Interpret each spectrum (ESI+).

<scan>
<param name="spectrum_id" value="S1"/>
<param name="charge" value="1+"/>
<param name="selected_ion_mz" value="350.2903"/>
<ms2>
<Peak mz="350.2904" intensity="430" annotation="C18H40NO5+ (precursor)"/>
<Peak mz="332.2800" intensity="133" annotation="C18H38NO4+ (H2O lost)"/>
<Peak mz="314.2690" intensity="126" annotation="C18H36NO3+ (2 H2O lost)"/>
<Peak mz="296.2585" intensity="126" annotation="C18H34NO2+ (3 H2O lost)"/>
<Peak mz="278.2482" intensity="58" annotation="C18H32NO+ (H8O4 lost)"/>
<Peak mz="121.1011" intensity="40"/>
<Peak mz="95.0856" intensity="97" annotation="C7H11+"/>
<Peak mz="93.0700" intensity="44" annotation="C7H9+"/>
<Peak mz="81.0701" intensity="87" annotation="C6H9+"/>
<Peak mz="71.0859" intensity="40" annotation="C5H11+"/>
<Peak mz="67.0546" intensity="48" annotation="C5H7+"/>
<Peak mz="60.0449" intensity="999" annotation="C2H6NO+"/>
<Peak mz="57.0704" intensity="42" annotation="C4H9+"/>
</ms2>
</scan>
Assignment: The ion is C18H40NO5+. (p = 1.00). Observed at 4.2 min.

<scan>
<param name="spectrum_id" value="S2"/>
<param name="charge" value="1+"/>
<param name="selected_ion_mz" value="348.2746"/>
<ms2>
<Peak mz="348.2752" intensity="258" annotation="C18H38NO5+ (precursor)"/>
<Peak mz="330.2643" intensity="93" annotation="C18H36NO4+ (H2O lost)"/>
<Peak mz="312.2533" intensity="85" annotation="C18H34NO3+ (2 H2O lost)"/>
<Peak mz="294.2425" intensity="104" annotation="C18H32NO2+ (3 H2O lost)"/>
<Peak mz="276.2325" intensity="45" annotation="C18H30NO+ (H8O4 lost)"/>
<Peak mz="190.0498" intensity="62"/>
<Peak mz="95.0855" intensity="61" annotation="C7H11+"/>
<Peak mz="93.0699" intensity="43" annotation="C7H9+"/>
<Peak mz="83.0857" intensity="41" annotation="C6H11+"/>
<Peak mz="81.0701" intensity="81" annotation="C6H9+"/>
<Peak mz="79.0544" intensity="60" annotation="C6H7+"/>
<Peak mz="69.0702" intensity="51" annotation="C5H9+"/>
<Peak mz="60.0449" intensity="999" annotation="C2H6NO+"/>
</ms2>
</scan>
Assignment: The ion is C18H38NO5+. (p = 1.00). Observed at 4.2 min.

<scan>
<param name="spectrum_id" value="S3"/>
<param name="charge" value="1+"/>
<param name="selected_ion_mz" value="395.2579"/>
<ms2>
<Peak mz="395.2569" intensity="999" annotation="C26H35O3+ (precursor)"/>
<Peak mz="377.2473" intensity="403" annotation="C26H33O2+ (H2O lost)"/>
<Peak mz="359.2366" intensity="186" annotation="C26H31O+ (2 H2O lost)"/>
<Peak mz="337.2155" intensity="102" annotation="C23H29O2+ (C3H6O lost)"/>
<Peak mz="325.1798" intensity="371" annotation="C21H25O3+ (C5H10 lost)"/>
<Peak mz="319.2063" intensity="116" annotation="C23H27O+ (C3H8O2 lost)"/>
<Peak mz="201.1638" intensity="116" annotation="C15H21+"/>
<Peak mz="189.0908" intensity="114" annotation="C12H13O2+"/>
<Peak mz="187.1479" intensity="112" annotation="C14H19+"/>
<Peak mz="185.1325" intensity="108" annotation="C14H17+"/>
<Peak mz="159.1170" intensity="139"/>
<Peak mz="157.1013" intensity="99" annotation="C12H13+"/>
<Peak mz="147.1169" intensity="129"/>
<Peak mz="145.1011" intensity="176"/>
<Peak mz="133.1012" intensity="177"/>
<Peak mz="121.1012" intensity="115"/>
<Peak mz="119.0856" intensity="132" annotation="C9H11+"/>
<Peak mz="109.1012" intensity="219" annotation="C8H13+"/>
<Peak mz="107.0855" intensity="211" annotation="C8H11+"/>
<Peak mz="95.0856" intensity="273" annotation="C7H11+"/>
<Peak mz="93.0699" intensity="148" annotation="C7H9+"/>
<Peak mz="81.0701" intensity="158" annotation="C6H9+"/>
</ms2>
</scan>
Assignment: Ion formula probably C26H35O3+. (p = 0.53). Observed at 4.3 min.

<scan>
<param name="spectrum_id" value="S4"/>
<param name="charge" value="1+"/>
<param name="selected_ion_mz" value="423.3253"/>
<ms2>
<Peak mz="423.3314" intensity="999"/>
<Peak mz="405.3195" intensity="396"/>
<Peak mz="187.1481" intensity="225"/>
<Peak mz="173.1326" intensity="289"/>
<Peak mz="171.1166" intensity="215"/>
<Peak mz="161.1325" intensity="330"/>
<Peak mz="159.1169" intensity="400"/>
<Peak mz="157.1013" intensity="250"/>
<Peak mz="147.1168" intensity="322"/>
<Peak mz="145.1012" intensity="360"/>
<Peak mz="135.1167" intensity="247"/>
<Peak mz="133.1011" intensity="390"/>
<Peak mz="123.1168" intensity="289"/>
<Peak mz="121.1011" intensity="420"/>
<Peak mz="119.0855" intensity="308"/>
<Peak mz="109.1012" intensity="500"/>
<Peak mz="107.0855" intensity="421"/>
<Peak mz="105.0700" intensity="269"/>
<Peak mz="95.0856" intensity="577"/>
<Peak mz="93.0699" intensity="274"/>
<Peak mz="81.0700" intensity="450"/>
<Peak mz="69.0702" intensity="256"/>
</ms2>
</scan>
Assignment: Not annotated. Observed at 4.3 min.

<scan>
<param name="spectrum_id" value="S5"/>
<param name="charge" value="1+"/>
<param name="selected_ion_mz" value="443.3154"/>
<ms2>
<Peak mz="425.2987" intensity="322"/>
<Peak mz="407.3386" intensity="329"/>
<Peak mz="359.2580" intensity="364"/>
<Peak mz="323.2359" intensity="306"/>
<Peak mz="161.1325" intensity="259" annotation="C12H17+"/>
<Peak mz="159.1170" intensity="279"/>
<Peak mz="157.1012" intensity="264" annotation="C12H13+"/>
<Peak mz="147.1170" intensity="373"/>
<Peak mz="145.1012" intensity="358"/>
<Peak mz="137.1324" intensity="345" annotation="C10H17+"/>
<Peak mz="135.1166" intensity="276"/>
<Peak mz="133.1011" intensity="334"/>
<Peak mz="123.1167" intensity="537" annotation="C9H15+"/>
<Peak mz="121.1012" intensity="521"/>
<Peak mz="119.0855" intensity="343" annotation="C9H11+"/>
<Peak mz="109.1012" intensity="774" annotation="C8H13+"/>
<Peak mz="107.0855" intensity="659" annotation="C8H11+"/>
<Peak mz="95.0855" intensity="999" annotation="C7H11+"/>
<Peak mz="93.0699" intensity="356" annotation="C7H9+"/>
<Peak mz="83.0857" intensity="394" annotation="C6H11+"/>
<Peak mz="81.0701" intensity="622" annotation="C6H9+"/>
<Peak mz="69.0702" intensity="387" annotation="C5H9+"/>
</ms2>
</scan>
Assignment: Level 3: related to the [M+H]+ ion of Ergosterol peroxide, CC(C)C(C)C=CC(C)C1CCC2C1(C)CCC1C23C=CC2(CC(O)CCC12C)OO3, with +O -H2 (+13.9793 Da). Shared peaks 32, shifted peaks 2. Likely C28H42O4, observed as [M+H]+. The scaffold is a hypothesis. Observed at 4.3 min.

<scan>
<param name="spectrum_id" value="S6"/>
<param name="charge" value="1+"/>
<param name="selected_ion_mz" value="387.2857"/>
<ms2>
<Peak mz="387.2857" intensity="999" annotation="C20H39N2O5+ (precursor)"/>
<Peak mz="369.2756" intensity="342" annotation="C20H37N2O4+ (H2O lost)"/>
<Peak mz="319.2379" intensity="42" annotation="C19H31N2O2+ (CH8O3 lost)"/>
<Peak mz="309.2536" intensity="33" annotation="C18H33N2O2+ (C2H6O3 lost)"/>
<Peak mz="282.2427" intensity="41" annotation="C17H32NO2+"/>
<Peak mz="275.2007" intensity="89" annotation="C18H27O2+"/>
<Peak mz="173.1323" intensity="31" annotation="C13H17+"/>
<Peak mz="159.1168" intensity="35"/>
<Peak mz="147.1168" intensity="35"/>
<Peak mz="145.1011" intensity="32"/>
<Peak mz="135.1168" intensity="33"/>
<Peak mz="133.1012" intensity="44"/>
<Peak mz="121.1012" intensity="54"/>
<Peak mz="119.0856" intensity="46" annotation="C9H11+"/>
<Peak mz="109.1012" intensity="54" annotation="C8H13+"/>
<Peak mz="109.0648" intensity="31" annotation="C7H9O+"/>
<Peak mz="107.0855" intensity="47" annotation="C8H11+"/>
<Peak mz="95.0855" intensity="88" annotation="C7H11+"/>
<Peak mz="93.0700" intensity="34" annotation="C7H9+"/>
<Peak mz="81.0701" intensity="82" annotation="C6H9+"/>
<Peak mz="71.0243" intensity="140" annotation="C2H3N2O+"/>
<Peak mz="67.0547" intensity="36" annotation="C5H7+"/>
</ms2>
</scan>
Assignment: Ion formula probably C20H39N2O5+. (p = 0.63). Observed at 4.3 min.

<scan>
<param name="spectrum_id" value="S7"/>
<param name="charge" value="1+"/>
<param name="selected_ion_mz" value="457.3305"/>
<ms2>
<Peak mz="457.3368" intensity="670" annotation="C29H45O4+ (precursor)"/>
<Peak mz="439.3240" intensity="617"/>
<Peak mz="421.3140" intensity="400"/>
<Peak mz="285.1850" intensity="450"/>
<Peak mz="161.1326" intensity="295" annotation="C12H17+"/>
<Peak mz="161.0960" intensity="299" annotation="C11H13O+"/>
<Peak mz="159.1168" intensity="333"/>
<Peak mz="147.1167" intensity="364"/>
<Peak mz="145.1011" intensity="343"/>
<Peak mz="137.1324" intensity="563" annotation="C10H17+"/>
<Peak mz="135.1167" intensity="440"/>
<Peak mz="133.1011" intensity="692"/>
<Peak mz="123.1167" intensity="591" annotation="C9H15+"/>
<Peak mz="121.1011" intensity="389"/>
<Peak mz="119.0856" intensity="372" annotation="C9H11+"/>
<Peak mz="109.1012" intensity="999" annotation="C8H13+"/>
<Peak mz="107.0855" intensity="615" annotation="C8H11+"/>
<Peak mz="95.0855" intensity="718" annotation="C7H11+"/>
<Peak mz="93.0699" intensity="307" annotation="C7H9+"/>
<Peak mz="83.0856" intensity="308" annotation="C6H11+"/>
<Peak mz="81.0700" intensity="630" annotation="C6H9+"/>
<Peak mz="69.0702" intensity="432" annotation="C5H9+"/>
</ms2>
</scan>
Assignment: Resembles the [M+H]+ spectrum of Ergosterol peroxide (CC(C)C(C)C=CC(C)C1CCC2C1(C)CCC1C23C=CC2(CC(O)CCC12C)OO3, m/z 429.3363); the precursor differs by +CO. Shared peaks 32, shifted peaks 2. Ion C29H45O4+, neutral C29H44O4. The scaffold is a hypothesis. Observed at 4.3 min.

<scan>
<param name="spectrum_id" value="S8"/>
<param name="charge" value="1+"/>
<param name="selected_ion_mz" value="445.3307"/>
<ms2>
<Peak mz="445.3322" intensity="999" annotation="C28H45O4+ (precursor)"/>
<Peak mz="427.3254" intensity="76"/>
<Peak mz="285.1850" intensity="97" annotation="C19H25O2+"/>
<Peak mz="159.1166" intensity="63"/>
<Peak mz="157.1012" intensity="59" annotation="C12H13+"/>
<Peak mz="147.1168" intensity="70"/>
<Peak mz="145.1012" intensity="82"/>
<Peak mz="139.1117" intensity="180" annotation="C9H15O+"/>
<Peak mz="136.0618" intensity="97"/>
<Peak mz="135.1170" intensity="67"/>
<Peak mz="133.1012" intensity="96"/>
<Peak mz="127.1117" intensity="81" annotation="C8H15O+"/>
<Peak mz="123.1167" intensity="149" annotation="C9H15+"/>
<Peak mz="121.1012" intensity="239"/>
<Peak mz="119.0856" intensity="66" annotation="C9H11+"/>
<Peak mz="111.1169" intensity="62" annotation="C8H15+"/>
<Peak mz="109.1012" intensity="234" annotation="C8H13+"/>
<Peak mz="107.0855" intensity="102" annotation="C8H11+"/>
<Peak mz="95.0855" intensity="272" annotation="C7H11+"/>
<Peak mz="93.0699" intensity="75" annotation="C7H9+"/>
<Peak mz="81.0700" intensity="164" annotation="C6H9+"/>
<Peak mz="69.0702" intensity="83" annotation="C5H9+"/>
</ms2>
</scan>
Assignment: The ion is C28H45O4+. Likely class: Steroids and steroid derivatives. (p = 0.94). Observed at 4.3 min.

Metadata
Source given for the study: environmental samples
MS platform: Q Exactive
Sample: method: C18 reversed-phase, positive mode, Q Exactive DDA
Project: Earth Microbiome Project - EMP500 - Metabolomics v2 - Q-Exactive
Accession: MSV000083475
